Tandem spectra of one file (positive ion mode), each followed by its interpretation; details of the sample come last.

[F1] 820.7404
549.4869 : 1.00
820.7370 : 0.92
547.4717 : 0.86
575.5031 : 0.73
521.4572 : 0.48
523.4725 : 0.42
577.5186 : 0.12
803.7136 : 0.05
Level 3: TG 48:2 | C51H94O6 | [M+NH4]+. Only the total of carbons and double bonds is known. It comes off at 609 s.
Annotated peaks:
  m/z 521.4572 C33H61O4+
  m/z 523.4725 C33H63O4+
  m/z 547.4717 C35H63O4+
  m/z 549.4869 C35H65O4+
  m/z 575.5031 C37H67O4+
  m/z 577.5186 C37H69O4+
  m/z 803.7136 C51H95O6+ (loss of NH3)
  m/z 820.7370 precursor

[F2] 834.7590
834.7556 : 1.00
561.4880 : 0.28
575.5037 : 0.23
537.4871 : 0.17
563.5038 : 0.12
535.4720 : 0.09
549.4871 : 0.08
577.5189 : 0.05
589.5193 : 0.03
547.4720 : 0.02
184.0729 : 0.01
Lipid: TG 49:2 (C52H96O6, [M+NH4]+). It comes off at 620 s.
Annotated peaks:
  m/z 535.4720 C34H63O4+
  m/z 537.4871 C34H65O4+
  m/z 547.4720 C35H63O4+
  m/z 549.4871 C35H65O4+
  m/z 561.4880 C36H65O4+
  m/z 563.5038 C36H67O4+
  m/z 575.5037 C37H67O4+
  m/z 577.5189 C37H69O4+
  m/z 589.5193 C38H69O4+
  m/z 834.7556 precursor

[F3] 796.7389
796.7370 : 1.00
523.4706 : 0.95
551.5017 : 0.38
[M+NH4]+ of TG 46:0, C49H94O6 (rule-based lipid annotation). It comes off at 622 s.
Annotated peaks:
  m/z 523.4706 C33H63O4+
  m/z 551.5017 C35H67O4+
  m/z 796.7370 precursor

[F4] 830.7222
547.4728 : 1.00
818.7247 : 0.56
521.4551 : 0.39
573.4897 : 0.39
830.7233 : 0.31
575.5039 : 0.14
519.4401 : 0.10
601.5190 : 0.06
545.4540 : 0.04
Ion formula C52H96NO6+; adduct and structure open. It comes off at 594 s.
Annotated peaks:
  m/z 519.4401 C33H59O4+
  m/z 521.4551 C33H61O4+
  m/z 545.4540 C35H61O4+
  m/z 547.4728 C35H63O4+
  m/z 573.4897 C37H65O4+
  m/z 575.5039 C37H67O4+
  m/z 601.5190 C39H69O4+
  m/z 830.7233 precursor

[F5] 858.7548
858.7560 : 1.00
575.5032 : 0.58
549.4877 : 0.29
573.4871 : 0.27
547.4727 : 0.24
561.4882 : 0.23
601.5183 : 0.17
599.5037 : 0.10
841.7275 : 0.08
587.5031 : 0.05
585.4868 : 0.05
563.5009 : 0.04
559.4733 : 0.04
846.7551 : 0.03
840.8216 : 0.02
Lipid: TG 51:4 (C54H96O6, [M+NH4]+). It comes off at 609 s.
Annotated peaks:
  m/z 547.4727 C35H63O4+
  m/z 549.4877 C35H65O4+
  m/z 559.4733 C36H63O4+
  m/z 561.4882 C36H65O4+
  m/z 563.5009 C36H67O4+
  m/z 573.4871 C37H65O4+
  m/z 575.5032 C37H67O4+
  m/z 585.4868 C38H65O4+
  m/z 587.5031 C38H67O4+
  m/z 599.5037 C39H67O4+
  m/z 601.5183 C39H69O4+
  m/z 841.7275 C54H97O6+ (loss of NH3)
  m/z 858.7560 precursor

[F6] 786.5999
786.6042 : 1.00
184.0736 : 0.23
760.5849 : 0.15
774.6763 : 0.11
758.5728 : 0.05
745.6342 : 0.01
Lipid: PC 36:2 (C44H84NO8P, [M+H]+). It comes off at 568 s.
Annotated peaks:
  m/z 184.0736 C5H15NO4P+
  m/z 758.5728 C42H81NO8P+ (loss of C2H4)
  m/z 760.5849 C42H83NO8P+ (loss of C2H2)
  m/z 786.6042 precursor

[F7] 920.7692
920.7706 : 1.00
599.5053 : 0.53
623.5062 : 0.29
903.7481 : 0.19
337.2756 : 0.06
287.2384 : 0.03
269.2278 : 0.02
triacylglycerol; TG 56:8; C59H98O6; [M+NH4]+. It comes off at 600 s.
Annotated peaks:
  m/z 269.2278 C20H29+
  m/z 287.2384 C20H31O+
  m/z 337.2756 C21H37O3+
  m/z 599.5053 C39H67O4+
  m/z 623.5062 C41H67O4+
  m/z 903.7481 C59H99O6+ (loss of NH3)
  m/z 920.7706 precursor

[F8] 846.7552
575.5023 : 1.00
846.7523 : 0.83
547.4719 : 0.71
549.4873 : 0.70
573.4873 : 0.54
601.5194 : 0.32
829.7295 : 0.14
Level 3: TG 50:3 | C53H96O6 | [M+NH4]+. Sum composition; the individual chains are not resolved. It comes off at 609 s.
Annotated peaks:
  m/z 547.4719 C35H63O4+
  m/z 549.4873 C35H65O4+
  m/z 573.4873 C37H65O4+
  m/z 575.5023 C37H67O4+
  m/z 601.5194 C39H69O4+
  m/z 829.7295 C53H97O6+ (loss of NH3)
  m/z 846.7523 precursor

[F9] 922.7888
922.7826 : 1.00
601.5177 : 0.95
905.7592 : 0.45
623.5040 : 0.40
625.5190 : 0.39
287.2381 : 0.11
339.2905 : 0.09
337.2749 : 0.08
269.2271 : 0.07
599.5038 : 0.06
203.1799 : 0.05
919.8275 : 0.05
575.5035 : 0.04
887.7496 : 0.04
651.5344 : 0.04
Level 3: TG 56:7 | C59H100O6 | [M+NH4]+. It comes off at 613 s.
Annotated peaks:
  m/z 203.1799 C15H23+
  m/z 269.2271 C20H29+
  m/z 287.2381 C20H31O+
  m/z 337.2749 C21H37O3+
  m/z 339.2905 C21H39O3+
  m/z 575.5035 C37H67O4+
  m/z 599.5038 C39H67O4+
  m/z 601.5177 C39H69O4+
  m/z 623.5040 C41H67O4+
  m/z 625.5190 C41H69O4+
  m/z 651.5344 C43H71O4+
  m/z 887.7496 C59H99O5+ (loss of H2O + NH3)
  m/z 905.7592 C59H101O6+ (loss of NH3)
  m/z 922.7826 precursor

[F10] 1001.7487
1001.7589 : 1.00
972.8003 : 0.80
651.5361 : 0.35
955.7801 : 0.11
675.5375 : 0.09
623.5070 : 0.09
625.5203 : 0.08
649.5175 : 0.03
Not annotated. It comes off at 611 s.

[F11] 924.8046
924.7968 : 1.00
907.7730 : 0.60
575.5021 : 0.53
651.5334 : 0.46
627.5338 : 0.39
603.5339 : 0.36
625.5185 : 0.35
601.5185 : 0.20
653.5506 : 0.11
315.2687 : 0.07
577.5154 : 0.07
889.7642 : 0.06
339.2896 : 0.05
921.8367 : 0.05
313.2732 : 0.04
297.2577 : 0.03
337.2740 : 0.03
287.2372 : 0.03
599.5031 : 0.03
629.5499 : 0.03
Lipid: TG 56:6 (C59H102O6, [M+NH4]+). It comes off at 623 s.
Annotated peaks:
  m/z 287.2372 C20H31O+
  m/z 297.2577 C22H33+
  m/z 313.2732 C19H37O3+
  m/z 315.2687 C22H35O+
  m/z 337.2740 C21H37O3+
  m/z 339.2896 C21H39O3+
  m/z 575.5021 C37H67O4+
  m/z 577.5154 C37H69O4+
  m/z 599.5031 C39H67O4+
  m/z 601.5185 C39H69O4+
  m/z 603.5339 C39H71O4+
  m/z 625.5185 C41H69O4+
  m/z 627.5338 C41H71O4+
  m/z 629.5499 C41H73O4+
  m/z 651.5334 C43H71O4+
  m/z 653.5506 C43H73O4+
  m/z 889.7642 C59H101O5+ (loss of H2O + NH3)
  m/z 907.7730 C59H103O6+ (loss of NH3)
  m/z 924.7968 precursor

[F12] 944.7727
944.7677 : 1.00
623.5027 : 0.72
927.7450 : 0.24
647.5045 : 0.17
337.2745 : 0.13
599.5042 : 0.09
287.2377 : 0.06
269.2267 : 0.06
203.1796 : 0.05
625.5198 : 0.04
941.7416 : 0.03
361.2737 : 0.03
triacylglycerol; TG 58:10; C61H98O6; [M+NH4]+. It comes off at 597 s.
Annotated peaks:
  m/z 203.1796 C15H23+
  m/z 269.2267 C20H29+
  m/z 287.2377 C20H31O+
  m/z 337.2745 C21H37O3+
  m/z 361.2737 C23H37O3+
  m/z 599.5042 C39H67O4+
  m/z 623.5027 C41H67O4+
  m/z 625.5198 C41H69O4+
  m/z 647.5045 C43H67O4+
  m/z 927.7450 C61H99O6+ (loss of NH3)
  m/z 944.7677 precursor

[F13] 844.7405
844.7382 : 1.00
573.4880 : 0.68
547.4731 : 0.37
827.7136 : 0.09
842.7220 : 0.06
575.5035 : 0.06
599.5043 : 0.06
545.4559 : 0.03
[M+NH4]+ of TG 50:4, C53H94O6 (rule-based lipid annotation). It comes off at 597 s.
Annotated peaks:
  m/z 545.4559 C35H61O4+
  m/z 547.4731 C35H63O4+
  m/z 573.4880 C37H65O4+
  m/z 575.5035 C37H67O4+
  m/z 599.5043 C39H67O4+
  m/z 827.7136 C53H95O6+ (loss of NH3)
  m/z 844.7382 precursor

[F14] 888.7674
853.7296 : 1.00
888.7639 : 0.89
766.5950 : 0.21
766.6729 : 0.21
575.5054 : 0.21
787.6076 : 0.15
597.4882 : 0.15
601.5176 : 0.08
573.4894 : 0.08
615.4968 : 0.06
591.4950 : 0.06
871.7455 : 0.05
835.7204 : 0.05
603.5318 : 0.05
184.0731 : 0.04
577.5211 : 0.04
Likely formula C55H98O7 ([M+NH4]+, ion C55H102NO7+). It comes off at 549 s.
Annotated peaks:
  m/z 573.4894 C37H65O4+
  m/z 575.5054 C37H67O4+
  m/z 577.5211 C37H69O4+
  m/z 591.4950 C37H67O5+
  m/z 601.5176 C39H69O4+
  m/z 603.5318 C39H71O4+
  m/z 615.4968 C39H67O5+
  m/z 835.7204 C55H95O5+ (loss of 2 H2O + NH3)
  m/z 853.7296 C55H97O6+ (loss of H2O + NH3)
  m/z 871.7455 C55H99O7+ (loss of NH3)
  m/z 888.7639 precursor

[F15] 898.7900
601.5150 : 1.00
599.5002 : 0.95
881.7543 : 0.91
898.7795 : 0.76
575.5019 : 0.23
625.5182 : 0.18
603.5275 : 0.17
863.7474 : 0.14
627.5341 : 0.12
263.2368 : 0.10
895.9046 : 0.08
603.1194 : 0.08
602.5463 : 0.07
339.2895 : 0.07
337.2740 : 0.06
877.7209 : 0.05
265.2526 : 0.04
[M+NH4]+ of TG 54:5, C57H100O6 (rule-based lipid annotation). It comes off at 617 s.
Annotated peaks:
  m/z 263.2368 C18H31O+
  m/z 265.2526 C18H33O+
  m/z 337.2740 C21H37O3+
  m/z 339.2895 C21H39O3+
  m/z 575.5019 C37H67O4+
  m/z 599.5002 C39H67O4+
  m/z 601.5150 C39H69O4+
  m/z 625.5182 C41H69O4+
  m/z 627.5341 C41H71O4+
  m/z 863.7474 C57H99O5+ (loss of H2O + NH3)
  m/z 881.7543 C57H101O6+ (loss of NH3)
  m/z 898.7795 precursor

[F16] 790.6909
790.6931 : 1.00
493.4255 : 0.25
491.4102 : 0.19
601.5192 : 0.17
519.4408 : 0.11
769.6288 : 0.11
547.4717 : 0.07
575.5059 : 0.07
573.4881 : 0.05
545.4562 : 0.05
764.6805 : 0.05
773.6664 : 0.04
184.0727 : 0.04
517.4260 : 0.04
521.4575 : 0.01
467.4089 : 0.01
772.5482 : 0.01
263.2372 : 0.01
Level 3: TG 46:3 | C49H88O6 | [M+NH4]+. It comes off at 580 s.
Annotated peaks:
  m/z 263.2372 C18H31O+
  m/z 467.4089 C29H55O4+
  m/z 491.4102 C31H55O4+
  m/z 493.4255 C31H57O4+
  m/z 517.4260 C33H57O4+
  m/z 519.4408 C33H59O4+
  m/z 521.4575 C33H61O4+
  m/z 545.4562 C35H61O4+
  m/z 547.4717 C35H63O4+
  m/z 573.4881 C37H65O4+
  m/z 575.5059 C37H67O4+
  m/z 601.5192 C39H69O4+
  m/z 764.6805 C47H90NO6+ (loss of C2H2)
  m/z 773.6664 C49H89O6+ (loss of NH3)
  m/z 790.6931 precursor

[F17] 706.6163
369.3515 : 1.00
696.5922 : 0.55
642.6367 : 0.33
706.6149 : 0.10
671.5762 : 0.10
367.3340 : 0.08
[M+NH4]+ of CE 20:4;O, C47H76O3. It comes off at 558 s.
Annotated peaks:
  m/z 367.3340 C27H43+
  m/z 369.3515 C27H45+
  m/z 671.5762 C47H75O2+ (loss of H2O + NH3)
  m/z 706.6149 precursor

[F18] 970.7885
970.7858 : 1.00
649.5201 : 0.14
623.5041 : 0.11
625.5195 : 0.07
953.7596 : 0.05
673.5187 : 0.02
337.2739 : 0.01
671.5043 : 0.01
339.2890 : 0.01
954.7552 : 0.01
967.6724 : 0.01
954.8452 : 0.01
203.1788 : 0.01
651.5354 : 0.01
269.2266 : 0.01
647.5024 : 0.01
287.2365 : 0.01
Lipid: TG 60:11 (C63H100O6, [M+NH4]+). Only the total of carbons and double bonds is known. It comes off at 609 s.
Annotated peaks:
  m/z 203.1788 C15H23+
  m/z 269.2266 C20H29+
  m/z 287.2365 C20H31O+
  m/z 337.2739 C21H37O3+
  m/z 339.2890 C21H39O3+
  m/z 623.5041 C41H67O4+
  m/z 625.5195 C41H69O4+
  m/z 647.5024 C43H67O4+
  m/z 649.5201 C43H69O4+
  m/z 651.5354 C43H71O4+
  m/z 671.5043 C45H67O4+
  m/z 673.5187 C45H69O4+
  m/z 953.7596 C63H101O6+ (loss of NH3)
  m/z 954.7552 C62H100NO6+ (loss of CH4)
  m/z 970.7858 precursor

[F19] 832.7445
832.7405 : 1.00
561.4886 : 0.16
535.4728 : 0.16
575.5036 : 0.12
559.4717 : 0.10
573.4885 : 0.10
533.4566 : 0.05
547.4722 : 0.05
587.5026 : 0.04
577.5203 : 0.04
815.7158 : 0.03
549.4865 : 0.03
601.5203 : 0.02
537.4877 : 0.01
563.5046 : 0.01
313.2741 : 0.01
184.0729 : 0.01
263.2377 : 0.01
[M+NH4]+ of TG 49:3, C52H94O6 (rule-based lipid annotation). It comes off at 607 s.
Annotated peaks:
  m/z 263.2377 C18H31O+
  m/z 313.2741 C19H37O3+
  m/z 533.4566 C34H61O4+
  m/z 535.4728 C34H63O4+
  m/z 537.4877 C34H65O4+
  m/z 547.4722 C35H63O4+
  m/z 549.4865 C35H65O4+
  m/z 559.4717 C36H63O4+
  m/z 561.4886 C36H65O4+
  m/z 563.5046 C36H67O4+
  m/z 573.4885 C37H65O4+
  m/z 575.5036 C37H67O4+
  m/z 577.5203 C37H69O4+
  m/z 587.5026 C38H67O4+
  m/z 601.5203 C39H69O4+
  m/z 815.7158 C52H95O6+ (loss of NH3)
  m/z 832.7405 precursor

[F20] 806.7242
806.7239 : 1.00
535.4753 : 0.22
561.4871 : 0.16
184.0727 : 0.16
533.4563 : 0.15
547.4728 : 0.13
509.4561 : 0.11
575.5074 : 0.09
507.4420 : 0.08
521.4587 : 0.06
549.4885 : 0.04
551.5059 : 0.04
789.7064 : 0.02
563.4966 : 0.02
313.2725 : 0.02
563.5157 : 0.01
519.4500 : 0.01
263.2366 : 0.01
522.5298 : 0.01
Lipid: TG 47:2 (C50H92O6, [M+NH4]+). It comes off at 601 s.
Annotated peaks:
  m/z 263.2366 C18H31O+
  m/z 313.2725 C19H37O3+
  m/z 507.4420 C32H59O4+
  m/z 509.4561 C32H61O4+
  m/z 521.4587 C33H61O4+
  m/z 533.4563 C34H61O4+
  m/z 535.4753 C34H63O4+
  m/z 547.4728 C35H63O4+
  m/z 549.4885 C35H65O4+
  m/z 551.5059 C35H67O4+
  m/z 561.4871 C36H65O4+
  m/z 575.5074 C37H67O4+
  m/z 806.7239 precursor

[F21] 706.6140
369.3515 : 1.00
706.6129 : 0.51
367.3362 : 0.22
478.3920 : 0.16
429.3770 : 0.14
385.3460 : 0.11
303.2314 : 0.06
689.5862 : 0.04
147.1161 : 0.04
[M+NH4]+ of CE 20:4;O, C47H76O3. It comes off at 589 s.
Annotated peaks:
  m/z 147.1161 C11H15+
  m/z 303.2314 C20H31O2+
  m/z 367.3362 C27H43+
  m/z 369.3515 C27H45+
  m/z 385.3460 C27H45O+
  m/z 689.5862 C47H77O3+ (loss of NH3)
  m/z 706.6129 precursor

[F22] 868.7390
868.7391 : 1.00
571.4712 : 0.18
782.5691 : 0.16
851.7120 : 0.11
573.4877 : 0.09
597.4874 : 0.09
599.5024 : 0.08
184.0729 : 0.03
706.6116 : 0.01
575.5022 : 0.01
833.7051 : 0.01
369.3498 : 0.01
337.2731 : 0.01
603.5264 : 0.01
triacylglycerol; TG 52:6; C55H94O6; [M+NH4]+. It comes off at 589 s.
Annotated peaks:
  m/z 337.2731 C21H37O3+
  m/z 369.3498 C27H45+
  m/z 571.4712 C37H63O4+
  m/z 573.4877 C37H65O4+
  m/z 575.5022 C37H67O4+
  m/z 597.4874 C39H65O4+
  m/z 599.5024 C39H67O4+
  m/z 706.6116 C47H80NO3+
  m/z 833.7051 C55H93O5+ (loss of H2O + NH3)
  m/z 851.7120 C55H95O6+ (loss of NH3)
  m/z 868.7391 precursor

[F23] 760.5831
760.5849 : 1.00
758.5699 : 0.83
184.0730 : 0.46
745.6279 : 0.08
Level 3: PC 34:1 | C42H82NO8P | [M+H]+. It comes off at 567 s.
Annotated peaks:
  m/z 184.0730 C5H15NO4P+
  m/z 760.5849 precursor

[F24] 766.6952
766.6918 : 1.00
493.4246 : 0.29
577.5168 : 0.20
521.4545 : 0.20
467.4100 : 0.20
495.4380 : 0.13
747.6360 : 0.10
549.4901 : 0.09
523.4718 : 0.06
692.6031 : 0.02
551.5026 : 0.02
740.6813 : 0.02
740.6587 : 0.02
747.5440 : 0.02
Level 3: TG 44:1 | C47H88O6 | [M+NH4]+. It comes off at 592 s.
Annotated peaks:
  m/z 467.4100 C29H55O4+
  m/z 493.4246 C31H57O4+
  m/z 495.4380 C31H59O4+
  m/z 521.4545 C33H61O4+
  m/z 523.4718 C33H63O4+
  m/z 549.4901 C35H65O4+
  m/z 551.5026 C35H67O4+
  m/z 577.5168 C37H69O4+
  m/z 740.6813 C45H90NO6+ (loss of C2H2)
  m/z 766.6918 precursor

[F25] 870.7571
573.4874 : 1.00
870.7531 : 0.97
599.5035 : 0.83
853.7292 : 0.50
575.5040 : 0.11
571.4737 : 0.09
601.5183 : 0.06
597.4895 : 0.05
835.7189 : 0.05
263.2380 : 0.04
[M+NH4]+ of TG 52:5, C55H96O6 (rule-based lipid annotation). It comes off at 602 s.
Annotated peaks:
  m/z 263.2380 C18H31O+
  m/z 571.4737 C37H63O4+
  m/z 573.4874 C37H65O4+
  m/z 575.5040 C37H67O4+
  m/z 597.4895 C39H65O4+
  m/z 599.5035 C39H67O4+
  m/z 601.5183 C39H69O4+
  m/z 835.7189 C55H95O5+ (loss of H2O + NH3)
  m/z 853.7292 C55H97O6+ (loss of NH3)
  m/z 870.7531 precursor

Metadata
Species: Mus musculus
Material: plasma
Time: 10 months
Treatment: maternal control diet plus BPA
Study: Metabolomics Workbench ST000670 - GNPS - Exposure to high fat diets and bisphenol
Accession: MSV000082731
